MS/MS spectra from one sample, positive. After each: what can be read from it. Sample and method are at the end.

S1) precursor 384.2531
117.091 75 C6H13O2+
175.133 29 C9H19O3+
200.143 161 C14H18N+
212.144 25 C15H18N+
214.159 77 C15H20N+
215.167 370 C15H21N+•
270.222 35 C19H28N+
285.148 32 C18H21O3+
303.159 60
321.169 47
331.154 54
349.164 87
367.176 46
384.253 999 C24H34NO3+ precursor
Result: The ion is C24H34NO3+. Eluted at 6.4 min.

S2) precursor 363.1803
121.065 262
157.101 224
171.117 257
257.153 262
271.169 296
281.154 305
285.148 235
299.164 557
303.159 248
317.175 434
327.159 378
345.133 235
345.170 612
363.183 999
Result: Not annotated. Eluted at 6.5 min.

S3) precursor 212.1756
152.143 419 C10H18N+
170.154 999 C10H20NO+
212.176 775 C11H22N3O+ precursor
Result: C11H22N3O+; most likely C11H21N3O as [M+H]+. No structure assigned. Eluted at 5.6 min.

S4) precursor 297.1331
83.049 236
97.065 200 C6H9O+
137.060 194 C8H9O2+
173.096 214 C12H13O+
187.112 255 C13H15O+
191.107 304 C12H15O2+
205.122 475 C13H17O2+
215.107 312 C14H15O2+
219.101 205 C13H15O3+
233.117 999 C14H17O3+
251.127 699 C14H19O4+
261.110 243
279.122 464 C15H19O5+
297.131 431 C15H21O6+ precursor
Result: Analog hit: artemisinin | CC1CCC2C(C)C(=O)OC3OC4(C)CCC1C32OO4 | [M+H-H2O]+ | delta +31.9898 | +O2. Ion formula C15H21O6+. The link is tentative. Eluted at 4.7 min.

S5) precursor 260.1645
81.034 8 C5H5O+
84.081 9 C5H10N+
95.049 7 C6H7O+
96.081 103 C6H10N+
99.044 7 C5H7O2+
149.096 22 C10H13O+
151.075 8 C9H11O2+
177.091 7 C11H13O2+
179.070 9
197.080 12
225.076 7
242.156 14
243.086 12
260.164 999 C16H22NO2+ precursor
Result: The ion is C16H22NO2+. Eluted at 2.8 min.

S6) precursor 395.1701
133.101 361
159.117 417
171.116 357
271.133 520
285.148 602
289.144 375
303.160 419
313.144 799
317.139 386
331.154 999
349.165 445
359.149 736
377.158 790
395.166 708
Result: No confident match or formula. Eluted at 5.8 min.

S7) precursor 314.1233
208.097 365 C11H14NO3+
226.107 398 C11H16NO4+
232.097 255 C13H14NO3+
250.108 435 C13H16NO4+
251.091 278 C13H15O5+
254.102 222 C12H16NO5+
254.139 286
268.117 472
278.104 379
279.088 229
279.122 316
296.113 999 C14H18NO6+
296.150 342
297.094 209
Result: The ion is C14H20NO7+. Eluted at 3.2 min.

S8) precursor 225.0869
133.076 33 C8H9N2+
133.101 13
134.084 12
147.055 19 C8H7N2O+
161.071 191 C9H9N2O+
161.096 16
165.066 12 C8H9N2O2+
179.082 170 C9H11N2O2+
180.089 55 C9H12N2O2+•
181.076 189
189.066 31 C10H9N2O2+
207.077 214 C10H11N2O3+
207.115 26
225.087 999 C10H13N2O4+ precursor
Result: C10H13N2O4+; most likely C10H12N2O4 as [M+H]+. No structure assigned. Eluted at 3.1 min.

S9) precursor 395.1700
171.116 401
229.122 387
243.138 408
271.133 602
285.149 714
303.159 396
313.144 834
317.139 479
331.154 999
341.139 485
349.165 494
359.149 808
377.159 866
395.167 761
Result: Unassigned. Eluted at 5.5 min.

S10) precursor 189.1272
105.070 53 C8H9+
119.086 82 C9H11+
131.085 30 C10H11+
133.065 23
133.101 30
143.085 46 C11H11+
145.101 164
147.080 49 C10H11O+
147.117 108 C11H15+
156.093 295 C12H12+•
159.117 137 C12H15+
171.117 693 C13H15+
174.104 59
189.127 999 C13H17O+ precursor
Result: The ion is C13H17O+. Eluted at 7.2 min.

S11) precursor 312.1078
202.086 237 C12H12NO2+
204.102 248 C12H14NO2+
230.082 207 C13H12NO3+
232.097 668 C13H14NO3+
248.092 474 C13H14NO4+
250.108 283 C13H16NO4+
252.086 176 C12H14NO5+
266.103 400 C13H16NO5+
276.087 597 C14H14NO5+
276.123 199
294.098 999 C14H16NO6+
294.136 343
295.130 349
312.108 704 C14H18NO7+ precursor
Result: C14H18NO7+; most likely C14H17NO7 as [M+H]+. No structure assigned. Eluted at 2.8 min.

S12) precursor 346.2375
100.076 47 C5H10NO+
105.070 52 C8H9+
123.080 34 C8H11O+
171.117 67 C13H15+
189.127 19 C13H17O+
190.123 205 C12H16NO+
247.134 20 C15H19O3+
265.107 31
283.117 34
293.102 21
293.138 31
311.112 41
311.149 29
346.238 999 C21H32NO3+ precursor
Result: The ion is C21H32NO3+. Eluted at 4.9 min.

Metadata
Source given for the study: environmental samples
Acquired on: Q Exactive
Sample metadata: extract: solid phase extraction (PPL), methanol; material: dissolved organic matter from seawater (PPL extract); method: C18 reverse phase, Q Exactive, positive ESI; latitude and longitude as deposited: 18.50 N, 108.50 W; setting: Surface
Dataset: Lab ETNP 2017 and 2018
Repository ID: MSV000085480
